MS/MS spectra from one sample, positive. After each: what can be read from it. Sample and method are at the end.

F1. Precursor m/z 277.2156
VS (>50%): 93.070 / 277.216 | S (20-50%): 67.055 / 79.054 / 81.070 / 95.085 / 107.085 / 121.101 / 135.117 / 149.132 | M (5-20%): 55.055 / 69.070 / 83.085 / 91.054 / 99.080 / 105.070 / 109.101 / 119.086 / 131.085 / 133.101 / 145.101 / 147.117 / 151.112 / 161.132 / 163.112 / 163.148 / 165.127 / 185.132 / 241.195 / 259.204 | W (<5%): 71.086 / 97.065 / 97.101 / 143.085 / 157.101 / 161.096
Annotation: Ion formula C18H29O2+; adduct and structure open. Observed at 4.4 min.
Peak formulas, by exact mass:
  277.216 C18H29O2+ (precursor)
  241.195 C18H25+
  165.127 C11H17O+
  163.148 C12H19+
  163.112 C11H15O+
  161.132 C12H17+
  161.096 C11H13O+
  151.112 C10H15O+
  149.132 C11H17+
  147.117 C11H15+
  145.101 C11H13+
  143.085 C11H11+
  135.117 C10H15+
  133.101 C10H13+
  131.085 C10H11+
  121.101 C9H13+
  119.086 C9H11+
  109.101 C8H13+
  107.085 C8H11+
  105.070 C8H9+
  99.080 C6H11O+
  97.101 C7H13+
  97.065 C6H9O+
  95.085 C7H11+
  93.070 C7H9+
  91.054 C7H7+
  83.085 C6H11+
  81.070 C6H9+
  79.054 C6H7+
  71.086 C5H11+
  69.070 C5H9+
  67.055 C5H7+
  55.055 C4H7+

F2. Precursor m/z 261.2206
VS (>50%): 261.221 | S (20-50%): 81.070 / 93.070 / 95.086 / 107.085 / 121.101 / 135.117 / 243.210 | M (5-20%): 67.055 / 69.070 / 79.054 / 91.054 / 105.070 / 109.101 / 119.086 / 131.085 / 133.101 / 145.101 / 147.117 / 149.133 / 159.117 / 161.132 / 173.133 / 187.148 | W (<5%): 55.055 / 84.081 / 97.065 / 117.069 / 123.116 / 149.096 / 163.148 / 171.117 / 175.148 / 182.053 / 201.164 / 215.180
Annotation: Ion formula C18H29O+; adduct and structure open. Class: Fatty Acyls. Observed at 4.4 min.
Peak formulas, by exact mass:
  261.221 C18H29O+ (precursor)
  243.210 C18H27+
  215.180 C16H23+
  201.164 C15H21+
  187.148 C14H19+
  175.148 C13H19+
  173.133 C13H17+
  163.148 C12H19+
  161.132 C12H17+
  159.117 C12H15+
  149.133 C11H17+
  149.096 C10H13O+
  147.117 C11H15+
  145.101 C11H13+
  135.117 C10H15+
  133.101 C10H13+
  131.085 C10H11+
  123.116 C9H15+
  121.101 C9H13+
  119.086 C9H11+
  117.069 C9H9+
  109.101 C8H13+
  107.085 C8H11+
  105.070 C8H9+
  97.065 C6H9O+
  95.086 C7H11+
  93.070 C7H9+
  91.054 C7H7+
  81.070 C6H9+
  79.054 C6H7+
  69.070 C5H9+
  67.055 C5H7+
  55.055 C4H7+

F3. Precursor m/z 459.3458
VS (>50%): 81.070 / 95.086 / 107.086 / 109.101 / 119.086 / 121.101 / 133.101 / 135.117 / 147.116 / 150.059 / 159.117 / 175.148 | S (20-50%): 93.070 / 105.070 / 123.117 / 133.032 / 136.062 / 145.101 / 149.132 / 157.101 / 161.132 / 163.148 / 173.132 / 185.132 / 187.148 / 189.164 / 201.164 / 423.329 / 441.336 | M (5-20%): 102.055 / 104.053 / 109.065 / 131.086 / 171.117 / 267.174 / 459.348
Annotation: Ion formula C29H47O4+; adduct and structure open. Observed at 4.4 min.
Peak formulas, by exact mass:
  459.348 C29H47O4+ (precursor)
  441.336 C29H45O3+
  201.164 C15H21+
  189.164 C14H21+
  187.148 C14H19+
  185.132 C14H17+
  175.148 C13H19+
  173.132 C13H17+
  171.117 C13H15+
  163.148 C12H19+
  161.132 C12H17+
  159.117 C12H15+
  157.101 C12H13+
  149.132 C11H17+
  147.116 C11H15+
  145.101 C11H13+
  135.117 C10H15+
  133.101 C10H13+
  131.086 C10H11+
  123.117 C9H15+
  121.101 C9H13+
  119.086 C9H11+
  109.101 C8H13+
  109.065 C7H9O+
  107.086 C8H11+
  105.070 C8H9+
  95.086 C7H11+
  93.070 C7H9+
  81.070 C6H9+

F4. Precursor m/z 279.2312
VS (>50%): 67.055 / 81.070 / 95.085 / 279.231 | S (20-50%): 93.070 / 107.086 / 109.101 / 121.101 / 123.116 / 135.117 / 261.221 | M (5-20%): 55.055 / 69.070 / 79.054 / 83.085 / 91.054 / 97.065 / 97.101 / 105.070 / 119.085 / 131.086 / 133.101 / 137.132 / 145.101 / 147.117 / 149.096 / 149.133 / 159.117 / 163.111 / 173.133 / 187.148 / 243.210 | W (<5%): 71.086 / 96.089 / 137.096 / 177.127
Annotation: Ion formula C18H31O2+; adduct and structure open. Class: Fatty Acyls. Observed at 4.4 min.
Peak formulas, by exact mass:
  279.231 C18H31O2+ (precursor)
  261.221 C18H29O+
  243.210 C18H27+
  177.127 C12H17O+
  163.111 C11H15O+
  149.133 C11H17+
  149.096 C10H13O+
  147.117 C11H15+
  145.101 C11H13+
  137.132 C10H17+
  137.096 C9H13O+
  135.117 C10H15+
  133.101 C10H13+
  131.086 C10H11+
  123.116 C9H15+
  121.101 C9H13+
  119.085 C9H11+
  109.101 C8H13+
  107.086 C8H11+
  105.070 C8H9+
  97.101 C7H13+
  97.065 C6H9O+
  95.085 C7H11+
  93.070 C7H9+
  91.054 C7H7+
  83.085 C6H11+
  81.070 C6H9+
  79.054 C6H7+
  71.086 C5H11+
  69.070 C5H9+
  67.055 C5H7+
  55.055 C4H7+

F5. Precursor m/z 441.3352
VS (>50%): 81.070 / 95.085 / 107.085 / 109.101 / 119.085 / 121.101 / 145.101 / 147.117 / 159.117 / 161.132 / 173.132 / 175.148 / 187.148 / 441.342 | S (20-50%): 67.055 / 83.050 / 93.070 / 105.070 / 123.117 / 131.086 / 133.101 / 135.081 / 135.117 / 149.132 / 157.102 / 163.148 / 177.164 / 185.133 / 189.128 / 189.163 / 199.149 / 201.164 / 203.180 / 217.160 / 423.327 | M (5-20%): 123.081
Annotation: Not annotated. Observed at 4.4 min.

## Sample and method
Organism: Mus musculus
Instrument: Q Exactive
Study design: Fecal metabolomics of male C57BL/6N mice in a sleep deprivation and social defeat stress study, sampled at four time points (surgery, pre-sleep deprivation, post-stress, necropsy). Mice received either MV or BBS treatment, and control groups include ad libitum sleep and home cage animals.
Run details: method: C18 reverse phase, positive mode, Q Exactive; treatment: MV; time: post stress; material: stool; sleep: sleep deprivation; strain: C57BL/6N; latitude and longitude as deposited: 42.06 N, 87.67 W; extract: methanol-water (1:1)
Study: ONR Primary - Stool
Repository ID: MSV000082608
